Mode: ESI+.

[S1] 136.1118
strong (>30%): 43.055 [C3H7+ (loss of C6H7N)] 80.050 [C5H6N+ (loss of C4H8)] 94.065 [C6H8N+ (loss of C3H6)]
medium (5-30%): 41.039 [C3H5+ (loss of C6H9N)] 53.038 [C4H5+ (loss of C5H9N)] 67.053 [C5H7+ (loss of C4H7N)] 78.037 91.055 [C7H7+ (loss of C2H7N)] 93.057 136.112 [C9H14N+ precursor]
Assignment: Composition C9H14N+; not identified further.

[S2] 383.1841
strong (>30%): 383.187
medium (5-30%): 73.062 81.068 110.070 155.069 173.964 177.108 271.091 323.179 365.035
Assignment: No annotation.

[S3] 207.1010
strong (>30%): 55.055 [C4H7+]
medium (5-30%): 43.018 [C2H3O+] 65.039 [C5H5+] 83.013 [C4H3O2+] 91.053 [C7H7+] 97.029 [C5H5O2+] 125.024 [C6H5O3+ (loss of C6H10)] 147.042 153.055 [C8H9O3+ (loss of C4H6)] 165.054 [C9H9O3+ (loss of C3H6)]
Assignment: Composition C12H15O3+; not identified further.

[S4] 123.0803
strong (>30%): 41.039 [C3H5+ (loss of C5H6O)] 43.018 [C2H3O+ (loss of C6H8)] 55.055 [C4H7+ (loss of C4H4O)] 67.055 [C5H7+ (loss of C3H4O)] 79.055 [C6H7+ (loss of C2H4O)] 81.937 108.057 [C7H8O+•]
medium (5-30%): 77.039 [C6H5+ (loss of C2H6O)] 91.054 [C7H7+ (loss of CH4O)] 107.050 [C7H7O+ (loss of CH4)]
Assignment: Composition C8H11O+; not identified further.

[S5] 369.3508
strong (>30%): 43.055 [C3H7+] 67.055 [C5H7+] 81.069 [C6H9+] 83.085 [C6H11+] 95.086 [C7H11+] 109.101 [C8H13+] 135.116 [C10H15+] 147.115 [C11H15+] 369.350 [C27H45+ precursor]
medium (5-30%): 133.100 [C10H13+]
Assignment: Composition C27H45+; not identified further.
Possible structures (probability): Cholesterol, CC(C)CCCC(C)C1CCC2C3CC=C4CC(O)CCC4(C)C3CCC12C as [M+H-H2O]+ 0.10 | Cholesta-3,5-diene, CC(C)CCCC(C)C1CCC2C3CC=C4C=CCCC4(C)C3CCC12C as [M+H]+ 0.05 | not listed 0.85

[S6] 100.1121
strong (>30%): 44.050 [C2H6N+ (loss of C4H8)] 55.054 [C4H7+ (loss of C2H7N)] 71.929 72.937
medium (5-30%): 41.040 [C3H5+ (loss of C3H9N)] 55.935 71.951 72.080 [C4H10N+ (loss of C2H4)] 83.086 [C6H11+ (loss of NH3)] 100.112 [C6H14N+ precursor]
Assignment: Ion C6H14N+, likely [M+H]+ of C6H13N; structure open.
Possible structures for C6H13N [M+H]+ (probability): CC1CCCCN1 0.23 | 4-Methylpiperidine, CC1CCNCC1 0.06 | Hexamethyleneimine, C1CCCNCC1 0.05 | Cyclohexylamine, NC1CCCCC1 0.05 | not listed 0.61

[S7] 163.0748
strong (>30%): 77.038 [C6H5+ (loss of C4H6O2)] 105.034 [C7H5O+ (loss of C3H6O)]
medium (5-30%): 79.052 91.054 [C7H7+ (loss of C3H4O2)] 95.047 95.084 105.070 [C8H9+ (loss of C2H2O2)] 106.064 115.054 [C9H7+ (loss of CH4O2)]
weak (<5%): 119.123
Assignment: Composition C10H11O2+; not identified further.
Possible structures (probability): Allyl benzoate, C=CCOC(=O)c1ccccc1 as [M+H]+ 0.31 | Benzoylacetone, CC(=O)CC(=O)c1ccccc1 as [M+H]+ 0.07 | cyclopropyl benzoate, O=C(OC1CC1)c1ccccc1 as [M+H]+ 0.04 | 3-hydroxypropyl benzoate, O=C(OCCCO)c1ccccc1 as [M+H-H2O]+ 0.03 | 2-hydroxypropyl benzoate, CC(O)COC(=O)c1ccccc1 as [M+H-H2O]+ 0.03 | not listed 0.52

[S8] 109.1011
strong (>30%): 41.039 [C3H5+ (loss of C5H8)] 43.055 [C3H7+ (loss of C5H6)] 55.055 [C4H7+ (loss of C4H6)] 65.039 [C5H5+ (loss of C3H8)] 67.055 [C5H7+ (loss of C3H6)] 79.055 92.049
medium (5-30%): 53.039 [C4H5+ (loss of C4H8)] 64.030 81.071
Assignment: Composition C8H13+; not identified further.

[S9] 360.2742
strong (>30%): 85.028 [C4H5O2+] 283.188 [C16H27O4+ (loss of C3H11NO)] 360.273 [C19H38NO5+ precursor]
medium (5-30%): 60.081 [C3H10N+] 81.070 [C6H9+] 163.146 [C12H19+] 181.157 [C12H21O+] 239.143
weak (<5%): 177.127 [C12H17O+] 185.078
Assignment: Lipid: CAR 12:0;O (C19H37NO5, [M+H]+).

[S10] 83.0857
strong (>30%): 53.939 54.948 55.054 [C4H7+ (loss of C2H4)]
medium (5-30%): 41.038 [C3H5+ (loss of C3H6)] 43.054 [C3H7+ (loss of C3H4)] 53.039 [C4H5+ (loss of C2H6)] 79.054
weak (<5%): 66.034
Assignment: Composition C6H11+; not identified further.

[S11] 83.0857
strong (>30%): 55.055 [C4H7+ (loss of C2H4)]
medium (5-30%): 41.039 [C3H5+ (loss of C3H6)] 43.055 [C3H7+ (loss of C3H4)] 53.039 [C4H5+ (loss of C2H6)] 53.940 54.948 56.021 81.060 81.070
Assignment: Composition C6H11+; not identified further.

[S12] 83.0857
strong (>30%): 54.947 55.055 [C4H7+ (loss of C2H4)]
medium (5-30%): 41.039 [C3H5+ (loss of C3H6)] 43.055 [C3H7+ (loss of C3H4)] 53.039 [C4H5+ (loss of C2H6)] 53.940 54.033
Assignment: Composition C6H11+; not identified further.

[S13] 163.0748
strong (>30%): 77.039 [C6H5+ (loss of C4H6O2)] 91.055 [C7H7+ (loss of C3H4O2)] 107.048 [C7H7O+ (loss of C3H4O)] 117.071 [C9H9+ (loss of CH2O2)]
medium (5-30%): 41.039 [C3H5+] 79.053 [C6H7+ (loss of C4H4O2)] 103.054 [C8H7+ (loss of C2H4O2)] 105.069 [C8H9+ (loss of C2H2O2)] 118.077 [C9H10+•] 135.052
Assignment: Composition C10H11O2+; not identified further.

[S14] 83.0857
strong (>30%): 41.040 [C3H5+ (loss of C3H6)] 42.035 53.939 54.947 55.054 [C4H7+ (loss of C2H4)]
medium (5-30%): 43.055 [C3H7+ (loss of C3H4)] 50.003 53.039 [C4H5+ (loss of C2H6)] 56.050 67.053 [C5H7+ (loss of CH4)]
Assignment: Composition C6H11+; not identified further.

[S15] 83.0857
strong (>30%): 41.040 [C3H5+ (loss of C3H6)] 55.055 [C4H7+ (loss of C2H4)]
medium (5-30%): 42.034 53.039 [C4H5+ (loss of C2H6)] 53.075 53.940 54.947
weak (<5%): 46.967 56.049
Assignment: Composition C6H11+; not identified further.

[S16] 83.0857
strong (>30%): 55.054 [C4H7+ (loss of C2H4)]
medium (5-30%): 41.027 41.039 [C3H5+ (loss of C3H6)] 42.034 43.055 [C3H7+ (loss of C3H4)] 53.039 [C4H5+ (loss of C2H6)] 53.939
Assignment: Composition C6H11+; not identified further.

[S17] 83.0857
strong (>30%): 55.054 [C4H7+ (loss of C2H4)]
medium (5-30%): 41.039 [C3H5+ (loss of C3H6)] 43.054 [C3H7+ (loss of C3H4)] 53.040 53.939 54.948 55.043 56.049 63.006 78.045
Assignment: Composition C6H11+; not identified further.

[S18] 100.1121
strong (>30%): 44.050 [C2H6N+ (loss of C4H8)] 55.055 [C4H7+ (loss of C2H7N)] 71.930 72.937
medium (5-30%): 41.039 [C3H5+ (loss of C3H9N)] 55.935 58.029 71.952 83.086 [C6H11+ (loss of NH3)] 100.112 [C6H14N+ precursor]
Assignment: Ion C6H14N+, likely [M+H]+ of C6H13N; structure open.
Possible structures for C6H13N [M+H]+ (probability): CC1CCCCN1 0.23 | 4-Methylpiperidine, CC1CCNCC1 0.06 | Hexamethyleneimine, C1CCCNCC1 0.05 | Cyclohexylamine, NC1CCCCC1 0.05 | not listed 0.61

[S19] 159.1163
strong (>30%): 57.935 91.054 [C7H7+ (loss of C5H8)] 96.938 115.054 [C9H7+ (loss of C3H8)] 117.069 [C9H9+ (loss of C3H6)]
medium (5-30%): 52.948 55.054 [C4H7+] 98.960 129.068 131.084 [C10H11+ (loss of C2H4)]
Assignment: Composition C12H15+; not identified further. May be an in-source fragment.

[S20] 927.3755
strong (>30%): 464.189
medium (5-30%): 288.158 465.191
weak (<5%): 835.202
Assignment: Unknown.

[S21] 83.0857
strong (>30%): 41.039 [C3H5+ (loss of C3H6)] 55.055 [C4H7+ (loss of C2H4)]
medium (5-30%): 43.054 [C3H7+ (loss of C3H4)] 53.040 53.940 54.948 68.952
Assignment: Composition C6H11+; not identified further.

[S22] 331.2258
strong (>30%): 81.070 [C6H9+] 95.085 [C7H11+] 133.101 [C10H13+] 135.116 [C10H15+] 145.100 [C11H13+] 147.117 [C11H15+] 267.207 295.203 [C21H27O+ (loss of 2 H2O)] 313.217 [C21H29O2+ (loss of H2O)] 331.226 [C21H31O3+ precursor]
Assignment: Composition C21H31O3+; not identified further.

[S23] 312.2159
strong (>30%): 85.029 [C4H5O2+]
medium (5-30%): 81.071 [C6H9+] 123.116 [C9H15+] 151.111 [C10H15O+] 169.122 [C10H17O2+] 253.142 [C14H21O4+ (loss of C3H9N)] 312.215 [C17H30NO4+ precursor]
Assignment: Level 3: CAR 10:2 | C17H29NO4 | [M+H]+.

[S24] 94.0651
strong (>30%): 41.039 [C3H5+ (loss of C3H3N)] 53.039 [C4H5+ (loss of C2H3N)] 67.029 67.055 68.048 [C4H6N+ (loss of C2H2)] 77.039 [C6H5+ (loss of NH3)] 94.065 [C6H8N+ precursor]
medium (5-30%): 40.018 [C2H2N+ (loss of C4H6)] 51.023 [C4H3+ (loss of C2H5N)] 78.033 [C5H4N+ (loss of CH4)]
Assignment: Composition C6H8N+; not identified further.

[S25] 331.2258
strong (>30%): 93.070 [C7H9+] 95.085 [C7H11+] 155.084 [C12H11+] 157.101 [C12H13+] 253.191 283.204 [C20H27O+ (loss of CH4O2)] 295.200 299.140 301.212 313.216 [C21H29O2+ (loss of H2O)]
Assignment: Composition C21H31O3+; not identified further.
Possible structures for C21H32O4 [M+H-H2O]+ (probability): Ataprost, O=C(O)CCCC=C1CC2CC(O)C(C=CC(O)C3CCCC3)C2C1 0.07 | CC12CCC(O)CC1=CCC1C2CCC23COC(O)(CO)C2CCC13 0.04 | not listed 0.89

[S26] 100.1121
strong (>30%): 44.050 [C2H6N+ (loss of C4H8)] 55.055 [C4H7+ (loss of C2H7N)] 55.935 71.930 72.081 [C4H10N+ (loss of C2H4)] 72.937
medium (5-30%): 41.039 [C3H5+ (loss of C3H9N)] 58.029 71.952 83.085 [C6H11+ (loss of NH3)]
Assignment: Ion C6H14N+, likely [M+H]+ of C6H13N; structure open.
Possible structures for C6H13N [M+H]+ (probability): CC1CCCCN1 0.23 | 4-Methylpiperidine, CC1CCNCC1 0.06 | Hexamethyleneimine, C1CCCNCC1 0.05 | Cyclohexylamine, NC1CCCCC1 0.05 | not listed 0.61

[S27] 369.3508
strong (>30%): 57.070 [C4H9+] 95.085 [C7H11+] 109.100 [C8H13+] 135.117 [C10H15+] 147.116 [C11H15+] 369.352 [C27H45+ precursor]
medium (5-30%): 81.070 [C6H9+] 119.086 [C9H11+] 123.115 161.131
Assignment: Composition C27H45+; not identified further.

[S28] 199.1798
strong (>30%): 74.097 [C4H12N+]
medium (5-30%): 46.065 [C2H8N+] 55.054 [C4H7+] 72.045 [C3H6NO+] 83.086 [C6H11+] 100.076 [C5H10NO+ (loss of C6H13N)]
weak (<5%): 84.959 181.099
Assignment: Ion C11H23N2O+, likely [M+H]+ of C11H22N2O; structure open.
Possible structures for C11H22N2O [M+H]+ (probability): 3-cyclohexyl-1,1-diethylurea, CCN(CC)C(=O)NC1CCCCC1 0.20 | not listed 0.80

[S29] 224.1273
strong (>30%): 43.055 [C3H7+] 55.054 [C4H7+] 79.054 [C6H7+] 91.053 [C7H7+] 93.070 [C7H9+]
medium (5-30%): 55.018 [C3H3O+] 107.087 [C8H11+] 108.992 121.100 [C9H13+] 131.085 [C10H11+ (loss of C2H7NO3)]
Assignment: Composition C12H18NO3+; not identified further. Class: Carboxylic acids and derivatives.

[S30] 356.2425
strong (>30%): 60.081 [C3H10N+] 71.049 [C4H7O+] 85.028 [C4H5O2+] 135.116 [C10H15+] 153.127 [C10H17O+] 356.240 [C19H34NO5+ precursor]
medium (5-30%): 57.034 [C3H5O+] 97.063 107.086 [C8H11+] 109.101 [C8H13+]
Assignment: Lipid: CAR 12:2;O (C19H33NO5, [M+H]+).

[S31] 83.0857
strong (>30%): 41.039 [C3H5+ (loss of C3H6)] 42.035 54.947 55.055 [C4H7+ (loss of C2H4)]
medium (5-30%): 43.017 43.055 [C3H7+ (loss of C3H4)] 53.039 [C4H5+ (loss of C2H6)] 53.940 56.051
Assignment: Composition C6H11+; not identified further.

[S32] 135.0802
strong (>30%): 107.049 [C7H7O+ (loss of C2H4)]
medium (5-30%): 77.039 [C6H5+ (loss of C3H6O)] 79.054 [C6H7+ (loss of C3H4O)] 115.055
weak (<5%): 41.040
Assignment: Composition C9H11O+; not identified further.

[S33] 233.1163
strong (>30%): 107.049 [C7H7O+] 121.029 [C7H5O2+] 135.080 [C9H11O+ (loss of C5H6O2)] 149.059 [C9H9O2+ (loss of C5H8O)]
medium (5-30%): 81.071 [C6H9+] 131.085 [C10H11+] 151.076 [C9H11O2+ (loss of C5H6O)] 159.079 [C11H11O+ (loss of C3H6O2)] 168.866 205.121 [C13H17O2+ (loss of CO)]
Assignment: Composition C14H17O3+; not identified further.

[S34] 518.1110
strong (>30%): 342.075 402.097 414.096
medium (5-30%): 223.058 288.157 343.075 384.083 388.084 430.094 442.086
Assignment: No annotation.

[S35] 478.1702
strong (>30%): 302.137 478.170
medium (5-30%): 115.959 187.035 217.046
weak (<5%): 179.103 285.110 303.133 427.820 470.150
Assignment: No confident match or formula.

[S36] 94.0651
strong (>30%): 41.039 [C3H5+ (loss of C3H3N)] 65.039 [C5H5+ (loss of CH3N)] 67.029 67.054 [C5H7+ (loss of HCN)] 77.038 [C6H5+ (loss of NH3)] 78.033 [C5H4N+ (loss of CH4)] 94.064 [C6H8N+ precursor]
medium (5-30%): 40.018 [C2H2N+ (loss of C4H6)] 52.018 [C3H2N+ (loss of C3H6)] 65.965
Assignment: Composition C6H8N+; not identified further.

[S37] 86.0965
strong (>30%): 40.970 41.039 [C3H5+ (loss of C2H7N)] 43.054 [C3H7+ (loss of C2H5N)] 44.014 44.050 [C2H6N+ (loss of C3H6)] 56.936 57.936 86.095 [C5H12N+ precursor]
medium (5-30%): 44.992 69.032
Assignment: Ion C5H12N+, likely [M+H]+ of C5H11N; structure open.

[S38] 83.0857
strong (>30%): 41.039 [C3H5+ (loss of C3H6)] 53.939 55.055 [C4H7+ (loss of C2H4)]
medium (5-30%): 42.035 43.054 [C3H7+ (loss of C3H4)] 54.034 54.947 56.049 68.951
weak (<5%): 53.037
Assignment: Composition C6H11+; not identified further. May be an in-source fragment.

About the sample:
Organism: Homo sapiens
Acquired on: 6545 Q-TOF LC/MS
Data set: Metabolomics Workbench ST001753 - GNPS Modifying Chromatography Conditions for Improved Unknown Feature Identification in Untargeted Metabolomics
